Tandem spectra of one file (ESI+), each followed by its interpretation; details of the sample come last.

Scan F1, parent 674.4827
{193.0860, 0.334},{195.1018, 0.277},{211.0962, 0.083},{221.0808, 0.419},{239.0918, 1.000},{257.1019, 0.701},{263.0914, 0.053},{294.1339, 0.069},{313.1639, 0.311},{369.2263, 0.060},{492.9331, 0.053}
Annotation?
Unassigned. tR 6.0 min.

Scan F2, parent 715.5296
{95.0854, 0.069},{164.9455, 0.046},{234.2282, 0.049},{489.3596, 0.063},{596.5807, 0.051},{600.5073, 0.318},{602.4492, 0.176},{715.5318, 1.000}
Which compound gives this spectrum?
Not annotated. tR 6.1 min.

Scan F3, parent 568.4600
{81.0700, 0.040} [C6H9+],{83.0686, 0.019},{84.0809, 0.029},{95.0854, 0.025},{102.0914, 0.249} [C5H12NO+],{123.1169, 0.324} [C9H15+],{311.2937, 0.467} [C20H39O2+],{368.3526, 1.000} [C23H46NO2+],{394.3694, 0.035},{454.2485, 0.024},{524.2180, 0.024},{568.4581, 0.709} [C33H62NO6+ (precursor)]
Identity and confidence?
Likely formula C33H61NO6 ([M+H]+, ion C33H62NO6+). Class: Fatty Acyls. tR 5.8 min.
Possible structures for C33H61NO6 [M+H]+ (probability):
22% CCCCCCCCCCCCCCCCCC(=O)OCCN1C(C)(C)CC(OC(=O)CCC(=O)O)CC1(C)C (in silico)
78% other

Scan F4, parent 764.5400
{79.0542, 0.020},{81.0700, 0.177} [C6H9+],{83.0857, 0.070} [C6H11+],{85.1012, 0.037},{93.0700, 0.039},{95.0855, 0.201} [C7H11+],{97.1011, 0.040} [C7H13+],{107.0855, 0.037},{109.1012, 0.084} [C8H13+],{120.9660, 0.022},{123.1167, 0.058} [C9H15+],{137.1318, 0.017},{164.0081, 0.041},{575.5035, 1.000} [C37H67O4+ loss of C3H12NO6P]
Best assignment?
phosphatidylglycerol (or its isomer BMP); PG 34:2; C40H75O10P; [M+NH4]+. tR 5.6 min.

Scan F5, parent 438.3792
{83.0858, 0.012},{85.1013, 0.120} [C6H13+],{87.0442, 0.015},{89.0597, 1.000},{97.1013, 0.012},{107.0701, 0.014},{133.0859, 0.665},{151.0967, 0.039},{177.1124, 0.095},{183.2110, 0.013},{195.1234, 0.054} [C8H19O5+],{239.1488, 0.562} [C10H23O6+ loss of C13H29N],{271.2618, 0.013},{421.3541, 0.143} [C23H49O6+ loss of NH3]
Annotation?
Likely formula C23H48O6 ([M+NH4]+, ion C23H52NO6+). tR 5.6 min.
Possible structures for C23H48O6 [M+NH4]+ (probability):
30% 2-[2-[2-[2-(2-tridecoxyethoxy)ethoxy]ethoxy]ethoxy]ethanol, CCCCCCCCCCCCCOCCOCCOCCOCCOCCO
70% other

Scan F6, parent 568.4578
{81.0700, 0.118} [C6H9+],{84.0808, 0.045} [C5H10N+],{95.0854, 0.032},{102.0913, 0.261} [C5H12NO+],{123.1167, 0.313} [C9H15+],{311.2936, 0.545} [C20H39O2+],{328.3204, 0.010},{368.3524, 1.000} [C23H46NO2+],{394.3666, 0.051} [C25H48NO2+ loss of C8H14O4],{568.4572, 0.595} [C33H62NO6+ (precursor)]
What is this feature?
Ion formula C33H62NO6+; adduct and structure open. Class: Fatty Acyls. tR 5.7 min.

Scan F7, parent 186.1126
{85.9839, 0.012},{87.0441, 0.196} [C4H7O2+ loss of C5H9NO],{101.0598, 1.000} [C5H9O2+ loss of C4H7NO],{103.9551, 0.015},{121.9662, 0.158},{126.0912, 0.026},{144.9823, 0.027},{186.1129, 0.282} [C9H16NO3+ (precursor)]
What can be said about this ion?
Ion formula C9H16NO3+; adduct and structure open. tR 6.1 min.

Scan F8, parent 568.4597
{81.0697, 0.127} [C6H9+],{102.0914, 0.220} [C5H12NO+],{123.1168, 0.373} [C9H15+],{144.0665, 0.051},{200.1275, 0.069} [C10H18NO3+],{227.9573, 0.041},{284.1497, 0.055} [C14H22NO5+],{311.2941, 0.514} [C20H39O2+],{363.2718, 0.041},{368.3529, 1.000} [C23H46NO2+],{392.2428, 0.059},{438.2861, 0.132},{563.0648, 0.046},{568.4586, 0.648} [C33H62NO6+ (precursor)]
Annotation?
Likely formula C33H61NO6 ([M+H]+, ion C33H62NO6+). Class: Fatty Acyls. tR 5.8 min.
Possible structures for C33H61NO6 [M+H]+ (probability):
22% CCCCCCCCCCCCCCCCCC(=O)OCCN1C(C)(C)CC(OC(=O)CCC(=O)O)CC1(C)C (in silico)
78% other

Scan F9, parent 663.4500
{327.0768, 0.253},{345.1633, 0.033},{383.1406, 0.328} [C22H24O4P+],{389.8239, 0.036},{439.2029, 0.809} [C26H32O4P+],{495.2661, 0.666} [C30H40O4P+ loss of C12H24],{523.8190, 0.036},{551.3285, 1.000} [C34H48O4P+ loss of C8H16],{607.3909, 0.476} [C38H56O4P+ loss of C4H8],{663.4532, 0.576} [C42H64O4P+ (precursor)]
Identity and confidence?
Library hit: Tris(2,4-di-tert-butylphenyl)phosphate; C42H63O4P; [M+H]+; CC(C)(C)c1ccc(OP(=O)(Oc2ccc(C(C)(C)C)cc2C(C)(C)C)Oc2ccc(C(C)(C)C)cc2C(C)(C)C)c(C(C)(C)C)c1. No standard was run, so an isomer is possible. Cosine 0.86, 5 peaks. tR 6.0 min.

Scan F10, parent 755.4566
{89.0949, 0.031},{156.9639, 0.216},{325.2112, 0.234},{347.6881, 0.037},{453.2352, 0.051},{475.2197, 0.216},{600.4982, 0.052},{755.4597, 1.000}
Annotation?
No annotation. tR 5.8 min.

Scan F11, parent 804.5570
{81.0702, 0.087} [C6H9+],{86.0966, 0.470} [C5H12N+],{95.0856, 0.072} [C7H11+],{99.1243, 0.039},{146.9819, 1.000} [C2H5NaO4P+],{263.1279, 0.074} [C15H19O4+],{323.1513, 0.061},{461.7654, 0.040},{470.4705, 0.044},{621.4871, 0.695},{622.2798, 0.045},{640.7719, 0.047},{745.4785, 0.285} [C41H71NaO8P+ loss of C3H9N]
Identity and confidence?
Likely formula C44H80NO8P ([M+Na]+, ion C44H80NNaO8P+). Class: Glycerophospholipids. tR 5.8 min.

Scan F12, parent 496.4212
{85.1014, 0.038},{87.0439, 0.019},{89.0597, 1.000},{107.0699, 0.020},{133.0859, 0.643},{177.1123, 0.204},{195.1228, 0.043} [C8H19O5+],{239.1492, 0.051} [C10H23O6+],{283.1747, 0.577} [C12H27O7+],{479.3964, 0.016}
Which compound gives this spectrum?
Likely formula C26H54O7 ([M+NH4]+, ion C26H58NO7+). Class: Organooxygen compounds. tR 5.7 min.
Possible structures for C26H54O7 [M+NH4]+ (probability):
30% 3,6,9,12,15,18-Hexaoxadotriacontan-1-ol, CCCCCCCCCCCCCCOCCOCCOCCOCCOCCOCCO
7% CCCCCCCCCCCCC(C)OCCOCCOCCOCCOCCOCCO (in silico)
63% other

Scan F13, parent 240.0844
{86.0599, 0.039},{87.0441, 0.727} [C4H7O2+ loss of C5H8NNaO3],{89.0600, 0.047} [C4H9O2+ loss of C5H6NNaO3],{103.0758, 0.047} [C5H11O2+ loss of C4H4NNaO3],{126.1277, 0.045},{158.0812, 0.294} [C7H12NO3+ loss of C2H3NaO2],{167.1543, 0.047},{172.0969, 1.000} [C8H14NO3+ loss of CHNaO2],{240.0842, 0.076} [C9H15NNaO5+ (precursor)]
Annotation?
Likely formula C9H15NO5 ([M+Na]+, ion C9H15NNaO5+). Class: Carboxylic acids and derivatives. Another ion of the same compound would help confirm this. tR 6.2 min.

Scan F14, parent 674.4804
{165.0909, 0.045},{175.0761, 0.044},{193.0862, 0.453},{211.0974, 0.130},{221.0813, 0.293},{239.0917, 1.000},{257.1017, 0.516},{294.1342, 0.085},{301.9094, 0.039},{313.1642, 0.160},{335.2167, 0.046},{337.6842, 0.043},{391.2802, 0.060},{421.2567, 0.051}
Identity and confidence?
Unassigned. tR 6.0 min.

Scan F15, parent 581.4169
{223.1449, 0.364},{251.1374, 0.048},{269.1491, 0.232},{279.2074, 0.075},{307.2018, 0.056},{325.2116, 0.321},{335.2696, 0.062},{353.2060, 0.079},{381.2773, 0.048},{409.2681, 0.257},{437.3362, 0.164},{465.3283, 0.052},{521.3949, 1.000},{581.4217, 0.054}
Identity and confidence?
Unassigned. tR 5.7 min.

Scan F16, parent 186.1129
{87.0442, 0.300} [C4H7O2+ loss of C5H9NO],{101.0598, 1.000} [C5H9O2+ loss of C4H7NO],{112.0760, 0.015},{121.9662, 0.161},{126.0912, 0.033},{186.1131, 0.354} [C9H16NO3+ (precursor)]
What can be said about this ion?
Ion formula C9H16NO3+; adduct and structure open. tR 6.2 min.

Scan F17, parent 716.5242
{81.0700, 0.225} [C6H9+],{83.0856, 0.057} [C6H11+],{85.1012, 0.075} [C6H13+],{89.0597, 0.131},{93.0698, 0.048} [C7H9+],{95.0855, 0.205} [C7H11+],{97.1011, 0.054} [C7H13+],{109.1012, 0.123} [C8H13+],{123.1165, 0.064} [C9H15+],{133.0856, 0.088},{306.2786, 0.046} [C20H36NO+],{447.3434, 0.022},{575.5032, 1.000} [C37H67O4+ loss of C2H8NO4P],{601.5182, 0.041}
What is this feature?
Fragments are those of a phosphatidylethanolamine. Mass fits PE 34:2, C39H74NO8P, as [M+H]+. Only the total of carbons and double bonds is known. tR 5.7 min.

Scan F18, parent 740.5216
{79.0544, 0.063} [C6H7+],{81.0700, 0.292} [C6H9+],{83.0855, 0.053} [C6H11+],{93.0699, 0.082} [C7H9+],{95.0855, 0.260} [C7H11+],{107.0855, 0.070} [C8H11+],{109.1011, 0.122} [C8H13+],{121.1012, 0.065} [C9H13+],{123.1169, 0.082} [C9H15+],{133.1011, 0.052} [C10H13+],{263.2366, 0.062} [C18H31O+],{306.2783, 0.134} [C20H36NO+],{337.2726, 0.052} [C21H37O3+],{599.5033, 1.000} [C39H67O4+ loss of C2H8NO4P]
What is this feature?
phosphatidylethanolamine; PE 36:4; C41H74NO8P; [M+H]+. tR 5.5 min.

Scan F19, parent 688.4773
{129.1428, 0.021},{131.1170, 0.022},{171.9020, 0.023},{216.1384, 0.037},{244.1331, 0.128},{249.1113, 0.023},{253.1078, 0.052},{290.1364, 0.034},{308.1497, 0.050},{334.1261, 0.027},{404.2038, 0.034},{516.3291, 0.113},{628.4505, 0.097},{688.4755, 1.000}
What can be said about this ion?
Not annotated. tR 6.0 min.

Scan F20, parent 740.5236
{79.0545, 0.070} [C6H7+],{81.0701, 0.269} [C6H9+],{91.0542, 0.090} [C7H7+],{93.0699, 0.102} [C7H9+],{95.0856, 0.245} [C7H11+],{97.1013, 0.033},{107.0855, 0.070} [C8H11+],{109.1012, 0.140} [C8H13+],{121.1011, 0.039},{123.1168, 0.075} [C9H15+],{175.1480, 0.032},{263.2368, 0.066} [C18H31O+],{306.2776, 0.136} [C20H36NO+],{599.5035, 1.000} [C39H67O4+ loss of C2H8NO4P]
Identity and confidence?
Fragments are those of a phosphatidylethanolamine. Mass fits PE 36:4, C41H74NO8P, as [M+H]+. tR 5.6 min.

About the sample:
Organism or sample type: Zea mays, Bacillus subtilis
Acquired on: Q-Exactive
Preparation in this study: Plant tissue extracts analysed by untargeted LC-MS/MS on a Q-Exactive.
Material: root
Time: time point T4
Data set: Corn Time Laps II
Accession: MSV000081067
